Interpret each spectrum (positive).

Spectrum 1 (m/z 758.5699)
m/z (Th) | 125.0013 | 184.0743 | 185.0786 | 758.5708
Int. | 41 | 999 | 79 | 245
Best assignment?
phosphatidylcholine; PC 34:2; C42H80NO8P; [M+H]+. Retention time: 721 s.
Peak formulas, by exact mass: 184.0743 C5H15NO4P+; 758.5708 C42H81NO8P+ precursor

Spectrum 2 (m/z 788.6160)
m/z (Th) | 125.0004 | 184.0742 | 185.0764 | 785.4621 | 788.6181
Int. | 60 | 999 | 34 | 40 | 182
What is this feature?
Fragments are those of a phosphatidylcholine. Mass fits PC 36:1, C44H86NO8P, as [M+H]+. Only the total of carbons and double bonds is known. Retention time: 719 s.
Peak formulas, by exact mass: 125.0004 C2H6O4P+; 184.0742 C5H15NO4P+; 788.6181 C44H87NO8P+ precursor

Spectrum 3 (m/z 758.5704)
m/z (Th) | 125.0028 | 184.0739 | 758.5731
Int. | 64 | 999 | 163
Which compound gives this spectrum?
Fragments are those of a phosphatidylcholine. Mass fits PC 34:2, C42H80NO8P, as [M+H]+. Retention time: 721 s.
Peak formulas, by exact mass: 184.0739 C5H15NO4P+; 758.5731 C42H81NO8P+ precursor

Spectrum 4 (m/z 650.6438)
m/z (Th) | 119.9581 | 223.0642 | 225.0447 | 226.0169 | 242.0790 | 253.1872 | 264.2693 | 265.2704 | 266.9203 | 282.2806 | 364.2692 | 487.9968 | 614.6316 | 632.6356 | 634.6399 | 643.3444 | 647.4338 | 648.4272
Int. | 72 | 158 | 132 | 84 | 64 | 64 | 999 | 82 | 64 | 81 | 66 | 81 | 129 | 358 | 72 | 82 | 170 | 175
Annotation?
Fragments are those of a ceramide. Mass fits Cer 18:1;O2/24:0, C42H83NO3, as [M+H]+. Double-bond positions are not determined. Retention time: 739 s.
Peak formulas, by exact mass: 264.2693 C18H34N+; 282.2806 C18H36NO+; 632.6356 C42H82NO2+

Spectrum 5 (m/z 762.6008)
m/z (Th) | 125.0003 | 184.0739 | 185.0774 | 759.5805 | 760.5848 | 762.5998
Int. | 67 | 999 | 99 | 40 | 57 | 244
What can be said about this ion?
Level 3: PC 34:0 | C42H84NO8P | [M+H]+. Only the total of carbons and double bonds is known. Retention time: 734 s.
Peak formulas, by exact mass: 125.0003 C2H6O4P+; 184.0739 C5H15NO4P+; 762.5998 C42H85NO8P+ precursor

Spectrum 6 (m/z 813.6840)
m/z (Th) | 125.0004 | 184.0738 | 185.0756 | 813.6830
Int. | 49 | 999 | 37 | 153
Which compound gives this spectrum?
Level 3: SM 42:2;O2 | C47H93N2O6P | [M+H]+. Retention time: 741 s.
Peak formulas, by exact mass: 125.0004 C2H6O4P+; 184.0738 C5H15NO4P+; 813.6830 C47H94N2O6P+ precursor

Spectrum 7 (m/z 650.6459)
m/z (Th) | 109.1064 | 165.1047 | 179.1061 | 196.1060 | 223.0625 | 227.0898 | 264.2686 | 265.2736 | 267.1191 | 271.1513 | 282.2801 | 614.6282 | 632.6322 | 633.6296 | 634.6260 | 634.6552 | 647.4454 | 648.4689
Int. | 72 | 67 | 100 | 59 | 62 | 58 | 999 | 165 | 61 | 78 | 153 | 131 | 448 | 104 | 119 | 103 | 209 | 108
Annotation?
Level 3: Cer 18:1;O2/24:0 | C42H83NO3 | [M+H]+. Retention time: 747 s.
Peak formulas, by exact mass: 179.1061 C11H15O2+; 264.2686 C18H34N+; 282.2801 C18H36NO+; 632.6322 C42H82NO2+

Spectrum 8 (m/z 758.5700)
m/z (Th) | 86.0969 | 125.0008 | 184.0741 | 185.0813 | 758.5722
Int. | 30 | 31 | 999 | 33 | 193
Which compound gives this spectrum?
Fragments are those of a phosphatidylcholine. Mass fits PC 34:2, C42H80NO8P, as [M+H]+. Retention time: 723 s.
Peak formulas, by exact mass: 184.0741 C5H15NO4P+; 758.5722 C42H81NO8P+ precursor

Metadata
Acquired on: maXis 4G
Run type: blank
Dataset: Nobel twin study blood plasma
MassIVE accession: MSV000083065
